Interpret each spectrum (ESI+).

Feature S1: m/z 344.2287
89.0599 ... 100% C4H9O2+ from *CCOCCO | 133.0859 ... 62% C6H13O3+ from *CCOCCOCCO | 327.2017 ... 50% C14H31O8+ (NH3 lost) | 177.1121 ... 20% C8H17O4+ from *CCOCCOCCOCCO |
74.0965 ... 12% | 156.0655 ... 7% C7H10NO3+ | 87.0441 ... 6% C4H7O2+ | 128.0706 ... 5% |
130.1588 ... 5% | 128.1071 ... 4% | 283.1760 ... 3% | 239.1494 ... 3% |
221.1389 ... 3% | 70.0651 ... 2%
Call: C14H30O8, seen as [M+NH4]+; assigned to heptaethylene glycol, OCCOCCOCCOCCOCCOCCOCCO. Likely class: Organooxygen compounds. (p = 0.94). It comes off at 188 s.
Possible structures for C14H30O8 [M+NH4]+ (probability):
  heptaethylene glycol, OCCOCCOCCOCCOCCOCCOCCO (94%)
  something else (6%)

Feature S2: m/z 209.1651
209.1649 ... 100% precursor | 100.1123 ... 82% C6H14N+ | 139.0864 ... 23% C7H11N2O+ (C5H10 lost) | 83.0856 ... 21% C6H11+ |
110.0603 ... 13% C6H8NO+ (C6H13N lost) | 55.0545 ... 13% C4H7+ | 82.0652 ... 10% C5H8N+ | 127.0866 ... 10% C6H11N2O+ (C6H10 lost) |
59.0493 ... 5% C3H7O+ | 103.0757 ... 4% | 84.9598 ... 4% | 89.0599 ... 4% |
191.1061 ... 3% | 84.0809 ... 3% | 128.0705 ... 3% | 149.0961 ... 2% |
151.0754 ... 2% | 109.0650 ... 2%
Call: The ion is C12H21N2O+. (p = 1.00). It comes off at 178 s.

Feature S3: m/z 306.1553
127.0390 ... 100% C6H7O3+ | 145.0496 ... 79% C6H9O4+ | 185.0807 ... 41% C9H13O4+ | 169.0859 ... 40% C9H13O3+ |
243.1227 ... 30% C12H19O5+ (CH5NO2 lost) | 83.0493 ... 27% C5H7O+ | 253.1074 ... 26% C13H17O5+ (2 H2O + NH3 lost) | 199.0964 ... 24% C10H15O4+ |
289.1287 ... 24% C13H21O7+ (NH3 lost) | 225.1126 ... 22% C12H17O4+ (CH7NO3 lost) | 271.1181 ... 19% C13H19O6+ (H2O + NH3 lost) | 97.0651 ... 18% C6H9O+ |
167.0702 ... 18% C9H11O3+ | 109.0651 ... 15% C7H9O+ | 207.1018 ... 14% C12H15O3+ (CH9NO4 lost) | 165.0912 ... 13% C10H13O2+ |
123.0805 ... 12% C8H11O+ | 306.1566 ... 11% precursor | 183.1012 ... 11% C10H15O3+ | 139.0752 ... 11% C8H11O2+ |
137.0958 ... 11% C9H13O+ | 125.0598 ... 9% C7H9O2+ | 235.0966 ... 8% C13H15O4+ (H9NO3 lost) | 111.0443 ... 8% C6H7O2+ |
111.0806 ... 8% C7H11O+ | 155.1066 ... 7% C9H15O2+ | 101.0600 ... 7% C5H9O2+ | 127.0752 ... 7% C7H11O2+ |
115.0755 ... 6% C6H11O2+ | 95.0859 ... 6% C7H11+ | 141.0905 ... 6% C8H13O2+ | 197.1173 ... 6% C11H17O3+ |
103.0394 ... 6% C4H7O3+ | 193.1217 ... 6% C12H17O2+ | 179.1069 ... 5% C11H15O2+ | 99.0444 ... 5% C5H7O2+
Call: C13H24NO7+; most likely C13H20O7 as [M+NH4]+. No structure assigned. (p = 0.94). It comes off at 182 s.

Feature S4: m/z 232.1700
173.0961 ... 100% C12H13O+ (C3H9N lost) | 139.0753 ... 40% | 197.0807 ... 37% | 232.1699 ... 35% precursor |
215.0917 ... 15% | 91.0544 ... 12% C7H7+ | 139.0391 ... 8% | 169.0858 ... 7% |
151.0755 ... 6% | 188.1181 ... 6% | 111.0807 ... 5% C7H11O+ | 97.0651 ... 5% C6H9O+ |
105.9632 ... 5% | 167.9632 ... 4% | 121.0649 ... 4% C8H9O+ | 149.9526 ... 4% |
145.1012 ... 3% | 58.0653 ... 3% | 93.0702 ... 2% | 179.0701 ... 2%
Call: The ion is C15H22NO+. (p = 1.00). It comes off at 184 s.

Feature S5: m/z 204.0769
159.0552 ... 100% C9H7N2O+ (CH3NO lost) | 176.0817 ... 46% C9H10N3O+ (CO lost) | 177.0656 ... 12% C9H9N2O2+ (HCN lost) | 186.0547 ... 10% |
204.0801 ... 8% | 137.0470 ... 4% | 119.0365 ... 4%
Call: C10H10N3O2+; most likely C10H9N3O2 as [M+H]+. No structure assigned. (p = 0.74). It comes off at 182 s.

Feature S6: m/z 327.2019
89.0599 ... 100% C4H9O2+ | 133.0859 ... 54% C6H13O3+ | 327.2020 ... 12% precursor | 177.1120 ... 12% C8H17O4+ |
87.0443 ... 2%
Call: The ion is C14H31O8+. Likely class: Organooxygen compounds. (p = 1.00). It comes off at 182 s.

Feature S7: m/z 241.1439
183.1015 ... 100% C10H15O3+ (C3H6O lost) | 123.0806 ... 88% C8H11O+ | 121.1013 ... 77% C9H13+ | 126.0914 ... 59% |
163.1117 ... 36% C11H15O+ (C2H6O3 lost) | 139.1117 ... 26% C9H15O+ | 119.0857 ... 24% C9H11+ | 223.1078 ... 23% |
159.1170 ... 18% C12H15+ (CH6O4 lost) | 103.0394 ... 18% C4H7O3+ | 95.0859 ... 15% C7H11+ | 109.0650 ... 15% C7H9O+ |
223.1331 ... 15% C13H19O3+ (H2O lost) | 205.1223 ... 14% C13H17O2+ (2 H2O lost) | 97.0650 ... 11% C6H9O+ | 187.1116 ... 10% C13H15O+ (3 H2O lost) |
165.0908 ... 10% C10H13O2+ (C3H8O2 lost) | 181.0856 ... 10% C10H13O3+ (C3H8O lost) | 135.0806 ... 9% C9H11O+ | 95.0495 ... 9% C6H7O+ |
137.0961 ... 9% C9H13O+ | 85.0650 ... 8% C5H9O+ | 241.1432 ... 8% precursor | 177.0907 ... 8% C11H13O2+ (C2H8O2 lost) |
107.0859 ... 7% C8H11+ | 205.0859 ... 7% | 99.0444 ... 7% C5H7O2+ | 93.0701 ... 7% C7H9+ |
127.0389 ... 7% C6H7O3+ | 163.0750 ... 7% C10H11O2+ (C3H10O2 lost) | 143.1177 ... 6% | 125.0596 ... 6% C7H9O2+ |
177.1275 ... 6% C12H17O+ (CH2O2 + H2O lost) | 113.0600 ... 5% C6H9O2+ | 135.1167 ... 5% C10H15+ | 85.0285 ... 5% C4H5O2+
Call: C13H21O4+; most likely C13H20O4 as [M+H]+. No structure assigned. (p = 0.93). It comes off at 188 s.

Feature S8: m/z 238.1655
133.0859 ... 100% C6H13O3+ | 89.0599 ... 78% C4H9O2+ | 221.1387 ... 55% C10H21O5+ (NH3 lost) | 238.1653 ... 15% precursor |
87.0441 ... 4% | 220.1340 ... 3% | 221.0673 ... 3% | 220.0977 ... 2% |
179.0707 ... 2% | 133.0647 ... 2%
Call: The ion is C10H24NO5+. (p = 1.00). It comes off at 187 s.

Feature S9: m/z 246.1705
183.1014 ... 100% C10H15O3+ (C2H9NO lost) | 246.1692 ... 87% precursor | 211.0961 ... 70% | 123.0806 ... 70% C8H11O+ |
126.1152 ... 55% | 156.1132 ... 53% | 84.0810 ... 41% | 193.0859 ... 34% |
229.1077 ... 34% | 165.0913 ... 31% C10H13O2+ (C2H11NO2 lost) | 151.0759 ... 29% C9H11O2+ (C3H13NO2 lost) | 95.0857 ... 26% C7H11+ |
71.0491 ... 25% C4H7O+ | 99.1044 ... 22% | 70.0652 ... 21% | 109.0651 ... 21% C7H9O+ |
201.1120 ... 20% C10H17O4+ (C2H7N lost) | 83.0731 ... 19% | 147.0801 ... 18% C10H11O+ (C2H13NO3 lost) | 110.0965 ... 18% |
87.0919 ... 17% | 187.0758 ... 17% | 176.9718 ... 16% | 125.1069 ... 16% |
58.0654 ... 16% | 100.0763 ... 16% | 126.0917 ... 14% | 97.0651 ... 13% C6H9O+ |
85.0284 ... 12% C4H5O2+ | 127.0750 ... 12% C7H11O2+ | 204.0873 ... 12% | 169.0865 ... 11% C9H13O3+ (C3H11NO lost) |
137.0958 ... 11% C9H13O+ | 194.9816 ... 11% | 155.0815 ... 11% | 193.1214 ... 11% C12H17O2+ (2 H2O + NH3 lost)
Call: The ion is C12H24NO4+. (p = 0.97). It comes off at 175 s.

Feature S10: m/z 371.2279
89.0599 ... 100% C4H9O2+ | 133.0859 ... 56% C6H13O3+ | 177.1120 ... 15% C8H17O4+ | 371.2279 ... 8% precursor |
87.0442 ... 4%
Call: The ion is C16H35O9+. (p = 0.99). It comes off at 190 s.

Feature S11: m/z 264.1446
169.0859 ... 100% C9H13O3+ (C2H9NO3 lost) | 103.0393 ... 32% C4H7O3+ | 183.1015 ... 29% C10H15O3+ (CH7NO3 lost) | 145.0860 ... 27% C7H13O3+ |
127.0754 ... 19% C7H11O2+ | 109.0650 ... 14% C7H9O+ | 123.0805 ... 14% C8H11O+ | 229.1073 ... 12% C11H17O5+ (H2O + NH3 lost) |
247.1176 ... 8% C11H19O6+ (NH3 lost) | 99.0807 ... 8% C6H11O+ | 211.0965 ... 6% C11H15O4+ (2 H2O + NH3 lost) | 121.1012 ... 5% C9H13+ |
119.0856 ... 5% C9H11+ | 101.0601 ... 4% C5H9O2+ | 141.0907 ... 4% C8H13O2+ | 165.0910 ... 3% |
193.0857 ... 3% | 85.0285 ... 3% | 111.0443 ... 3% | 95.0859 ... 3% |
117.0911 ... 3%
Call: The ion is C11H22NO6+. (p = 0.99). It comes off at 179 s.

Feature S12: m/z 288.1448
178.0709 ... 100% C6H12NO5+ | 253.1071 ... 87% C13H17O5+ (H2O + NH3 lost) | 125.0598 ... 50% C7H9O2+ | 235.0966 ... 46% C13H15O4+ (2 H2O + NH3 lost) |
167.0704 ... 41% C9H11O3+ | 271.1181 ... 38% C13H19O6+ (NH3 lost) | 151.0752 ... 35% C9H11O2+ | 217.0859 ... 34% C13H13O3+ (H9NO3 lost) |
207.1013 ... 32% C12H15O3+ (CH7NO3 lost) | 153.0547 ... 28% C8H9O3+ | 189.0905 ... 28% C12H13O2+ (CH9NO4 lost) | 111.0444 ... 26% C6H7O2+ |
177.0677 ... 25% | 225.1121 ... 24% C12H17O4+ (CH5NO2 lost) | 193.0858 ... 24% C11H13O3+ (C2H9NO3 lost) | 288.1416 ... 23% precursor |
101.0602 ... 23% C5H9O2+ | 74.0966 ... 22% | 143.0704 ... 22% C7H11O3+ | 126.0914 ... 21% |
270.1353 ... 20% | 88.0759 ... 20% | 83.0491 ... 19% C5H7O+ | 109.0649 ... 19% C7H9O+ |
169.0858 ... 17% C9H13O3+ | 97.0052 ... 16% | 147.0804 ... 14% C10H11O+ | 154.0865 ... 14% C8H12NO2+ |
175.0759 ... 13% C11H11O2+ | 113.0599 ... 13% C6H9O2+ | 179.1066 ... 13% C11H15O2+ | 165.0908 ... 10% C10H13O2+ |
123.0805 ... 10% C8H11O+ | 139.0753 ... 10% C8H11O2+ | 81.0700 ... 10% C6H9+ | 270.2060 ... 10%
Call: The ion is C13H22NO6+. (p = 1.00). It comes off at 189 s.

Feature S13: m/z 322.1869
101.0601 ... 100% C5H9O2+ | 83.0492 ... 28% C5H7O+ | 75.0441 ... 28% C3H7O2+ | 141.0909 ... 21% C8H13O2+ |
55.0545 ... 9% C4H7+ | 113.0963 ... 7% C7H13O+ | 59.0493 ... 5% C3H7O+ | 125.0597 ... 5% C7H9O2+ |
164.0917 ... 5% C6H14NO4+ | 129.0546 ... 4% | 73.0285 ... 4% | 130.1590 ... 4% |
85.0286 ... 3% | 57.0337 ... 3% | 123.0804 ... 3% | 147.0651 ... 2% |
111.0443 ... 2%
Call: C14H28NO7+; most likely C14H24O7 as [M+NH4]+. No structure assigned. (p = 0.97). It comes off at 176 s.

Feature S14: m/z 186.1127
125.0962 ... 100% C8H13O+ (CH3NO2 lost) | 107.0858 ... 59% C8H11+ (CH5NO3 lost) | 186.1122 ... 20% precursor | 74.0601 ... 7% C3H8NO+ |
158.1176 ... 5% C8H16NO2+ (CO lost) | 83.0492 ... 5% C5H7O+ | 88.0395 ... 3% | 112.0839 ... 2%
Call: The ion is C9H16NO3+. (p = 1.00). It comes off at 186 s.

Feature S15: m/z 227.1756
100.1123 ... 100% C6H14N+ | 227.1756 ... 62% precursor | 209.1649 ... 26% C12H21N2O+ (H2O lost) | 129.0547 ... 5% |
83.0856 ... 4% | 55.0545 ... 3% | 121.1012 ... 2%
Call: The ion is C12H23N2O2+. (p = 1.00). It comes off at 183 s.

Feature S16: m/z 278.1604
141.0909 ... 100% C8H13O2+ | 103.0393 ... 96% C4H7O3+ | 123.0806 ... 76% C8H11O+ | 183.1015 ... 62% C10H15O3+ (C2H9NO3 lost) |
243.1230 ... 28% C12H19O5+ (H2O + NH3 lost) | 225.1124 ... 21% C12H17O4+ (2 H2O + NH3 lost) | 207.1014 ... 18% C12H15O3+ (H9NO3 lost) | 97.0650 ... 17% C6H9O+ |
95.0859 ... 17% C7H11+ | 141.0547 ... 17% C7H9O3+ | 165.0908 ... 13% C10H13O2+ | 179.1066 ... 12% C11H15O2+ (CH9NO4 lost) |
243.0867 ... 12% | 179.0701 ... 11% C10H11O3+ (C2H13NO3 lost) | 167.0701 ... 10% C9H11O3+ | 99.0809 ... 10% C6H11O+ |
199.0965 ... 9% C10H15O4+ (C2H9NO2 lost) | 101.0600 ... 8% C5H9O2+ | 137.0960 ... 8% C9H13O+ | 111.0809 ... 8% C7H11O+ |
85.0285 ... 8% C4H5O2+ | 139.0753 ... 8% C8H11O2+ | 109.0651 ... 8% C7H9O+ | 189.0914 ... 8% C12H13O2+ (H11NO4 lost) |
261.0973 ... 8% | 225.0778 ... 7% | 135.0803 ... 7% C9H11O+ | 125.0600 ... 7% C7H9O2+ |
127.0390 ... 6% C6H7O3+ | 203.0553 ... 6% | 113.0598 ... 6% C6H9O2+ | 153.0910 ... 5% C9H13O2+ |
161.0961 ... 5% C11H13O+ | 81.0699 ... 5% C6H9+ | 215.0916 ... 5% C10H15O5+ (C2H9NO lost) | 116.0789 ... 4%
Call: C12H24NO6+; most likely C12H20O6 as [M+NH4]+. No structure assigned. (p = 0.85). It comes off at 183 s.

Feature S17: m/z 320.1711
97.0651 ... 100% C6H9O+ | 159.0652 ... 62% C7H11O4+ | 141.0545 ... 53% C7H9O3+ | 185.0809 ... 44% C9H13O4+ |
157.0862 ... 44% C8H13O3+ | 74.0965 ... 42% | 285.1332 ... 39% C14H21O6+ (H2O + NH3 lost) | 183.1016 ... 35% C10H15O3+ |
225.1122 ... 34% C12H17O4+ (C2H9NO3 lost) | 303.1442 ... 34% C14H23O7+ (NH3 lost) | 101.0601 ... 33% C5H9O2+ | 267.1230 ... 33% C14H19O5+ (2 H2O + NH3 lost) |
181.0855 ... 33% | 155.1071 ... 30% C9H15O2+ | 169.0857 ... 26% C9H13O3+ | 127.0390 ... 26% C6H7O3+ |
139.0754 ... 24% C8H11O2+ | 127.0755 ... 24% C7H11O2+ | 95.0857 ... 23% C7H11+ | 279.0056 ... 22% |
125.0600 ... 22% C7H9O2+ | 239.1284 ... 22% C13H19O4+ (CH7NO3 lost) | 165.0910 ... 22% C10H13O2+ | 199.0968 ... 21% C10H15O4+ |
137.0961 ... 21% C9H13O+ | 145.0493 ... 20% C6H9O4+ | 221.1176 ... 19% C13H17O3+ (CH9NO4 lost) | 103.0395 ... 19% C4H7O3+ |
111.0806 ... 18% C7H11O+ | 179.1060 ... 16% C11H15O2+ | 257.1389 ... 16% C13H21O5+ (CH5NO2 lost) | 115.0756 ... 16% C6H11O2+ |
109.0649 ... 15% C7H9O+ | 95.0494 ... 14% C6H7O+ | 123.0808 ... 13% C8H11O+ | 111.0442 ... 13% C6H7O2+
Call: The ion is C14H26NO7+. (p = 0.92). It comes off at 183 s.

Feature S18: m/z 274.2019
74.0965 ... 100% C4H12N+ | 256.1913 ... 13% C14H26NO3+ (H2O lost) | 128.0709 ... 7% C6H10NO2+ | 58.0653 ... 6% C3H8N+ |
239.0921 ... 6% | 274.2028 ... 6% precursor | 221.1175 ... 5% | 257.1022 ... 5% |
239.1275 ... 5% | 149.0711 ... 5% | 198.1489 ... 4% C11H20NO2+ (C3H8O2 lost) | 243.0980 ... 4% |
197.0811 ... 4% | 123.0809 ... 3% | 113.0600 ... 3% | 95.0494 ... 3% |
111.0442 ... 3% | 193.0858 ... 3% | 123.0915 ... 3% | 211.0967 ... 3% |
221.0829 ... 3% | 256.1359 ... 3% | 176.1435 ... 3% | 246.1603 ... 3% |
70.0651 ... 3% | 121.0763 ... 2% | 137.0961 ... 2% | 215.1067 ... 2% |
256.1106 ... 2% | 151.0755 ... 2% | 179.1074 ... 2% | 181.0869 ... 2% |
193.1215 ... 2% | 179.0701 ... 2% | 97.0651 ... 2% | 121.1015 ... 2%
Call: The ion is C14H28NO4+. (p = 0.98). It comes off at 176 s.

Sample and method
Organism listed for the study: Cyanobacteria
Mass spectrometer: Q Exactive
Study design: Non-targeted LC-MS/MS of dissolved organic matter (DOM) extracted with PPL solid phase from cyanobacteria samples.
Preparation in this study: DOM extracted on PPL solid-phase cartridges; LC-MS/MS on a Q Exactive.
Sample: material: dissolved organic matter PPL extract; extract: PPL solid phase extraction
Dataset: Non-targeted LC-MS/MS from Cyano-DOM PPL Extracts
